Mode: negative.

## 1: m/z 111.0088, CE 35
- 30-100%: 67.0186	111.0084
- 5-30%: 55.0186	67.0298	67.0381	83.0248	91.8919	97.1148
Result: Likely formula C5H4O3 ([M-H]-, ion C5H3O3-). Confidence 0.95. RT 624 s.
Ranked candidates for C5H4O3 [M-H]-: 5-hydroxyfuran-2-carbaldehyde, O=Cc1ccc(O)o1, p=10%; 3-Furoic acid, O=C(O)c1ccoc1, p=7%; 2-Furoic acid, O=C(O)c1ccco1, p=7%; 5-hydroxypyran-2-one, O=c1ccc(O)co1, p=6%; 2,7-dioxabicyclo[4.1.0]hept-4-en-3-one, O=C1C=CC2OC2O1, p=4%; other, p=66%
Fragment ions: 111.0084 precursor; 67.0186 C4H3O- loss of CO2; 55.0186 C3H3O- loss of C2O2

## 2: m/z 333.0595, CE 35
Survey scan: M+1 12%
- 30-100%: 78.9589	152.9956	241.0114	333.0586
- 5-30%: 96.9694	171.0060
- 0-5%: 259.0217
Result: Likely formula C9H19O11P ([M-H]-, ion C9H18O11P-). Class: Glycerophospholipids. Confidence 1.00. RT 548 s.
Ranked candidates for C9H19O11P [M-H]-: Glycerylphosphoinositol, O=P(O)(OCC(O)CO)OC1C(O)C(O)C(O)C(O)C1O, p=49%; O=P(O)(OCC(O)CO)OC1OC(CO)C(O)C(O)C1O, p=7%; O=P(O)(OC(CO)CO)OC1C(O)C(O)C(O)C(O)C1O (in silico), p=3%; other, p=41%
Fragment ions: 333.0586 precursor; 241.0114 C6H10O8P- loss of C3H8O3; 171.0060 C3H8O6P-; 152.9956 C3H6O5P-; 96.9694 H2O4P-; 78.9589 O3P-

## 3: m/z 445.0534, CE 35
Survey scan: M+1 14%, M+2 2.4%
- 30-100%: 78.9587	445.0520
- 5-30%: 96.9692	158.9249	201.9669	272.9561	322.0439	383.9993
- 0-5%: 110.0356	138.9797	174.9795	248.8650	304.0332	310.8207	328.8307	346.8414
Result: Neutral formula C11H20N4O11P2 ([M-H]-); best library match Cdp-ethanolamine, SMILES NCCOP(=O)(O)OP(=O)(O)OCC1OC(n2ccc(N)nc2=O)C(O)C1O. Belongs to Nucleosides, nucleotides, and analogues / Pyrimidine nucleotides. RT 550 s.
Fragment ions: 445.0520 precursor; 383.9993 C9H12N3O10P2- (piece *P(=O)(O)OP(=O)(O)OCC1OC(n2ccc(N)nc2=O)C(O)C1O); 322.0439 C9H13N3O8P- (piece *OP(=O)(O)OCC1OC(n2ccc(N)nc2=O)C(O)C1O); 304.0332 C9H11N3O7P- (piece *P(=O)(O)OCC1OC(n2ccc(N)nc2=O)C(O)C1O); 272.9561 C5H7O9P2-; 201.9669 C2H6NO6P2-; 174.9795 C5H4O5P-; 138.9797 C2H4O5P-; 110.0356 C4H4N3O- (piece *n1ccc(N)nc1=O); 96.9692 H2O4P- dihydrogen phosphate; 78.9587 O3P- metaphosphate

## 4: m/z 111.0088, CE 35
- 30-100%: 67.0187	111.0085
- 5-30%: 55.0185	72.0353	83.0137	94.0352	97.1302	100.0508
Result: Likely formula C5H4O3 ([M-H]-, ion C5H3O3-). Confidence 0.94. RT 646 s.
Ranked candidates for C5H4O3 [M-H]-: 5-hydroxyfuran-2-carbaldehyde, O=Cc1ccc(O)o1, p=5%; 5-hydroxypyran-2-one, O=c1ccc(O)co1, p=5%; 4-hydroxy-5-methylidenefuran-2-one, C=C1OC(=O)C=C1O, p=5%; 3-hydroxy-2H-pyran-2-one, O=c1occcc1O, p=5%; other, p=80%
Fragment ions: 111.0085 precursor; 83.0137 C4H3O2- loss of CO; 67.0187 C4H3O- loss of CO2; 55.0185 C3H3O- loss of C2O2

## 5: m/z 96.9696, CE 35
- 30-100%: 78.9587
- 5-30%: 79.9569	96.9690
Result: The ion is H2O4P-. Possibly formed in the source. Confidence 0.97. RT 556 s.
Fragment ions: 96.9690 precursor; 78.9587 O3P- loss of H2O

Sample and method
Sample origin: Homo sapiens
MS platform: Thermo Orbitrap Fusion Lumos Tribrid
Study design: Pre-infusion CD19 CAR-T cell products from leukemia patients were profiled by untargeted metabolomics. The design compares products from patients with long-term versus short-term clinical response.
Method: HILIC negative mode
Clinical group: leukemia
Material: pre-infusion CD19 CAR-T cells
Sample: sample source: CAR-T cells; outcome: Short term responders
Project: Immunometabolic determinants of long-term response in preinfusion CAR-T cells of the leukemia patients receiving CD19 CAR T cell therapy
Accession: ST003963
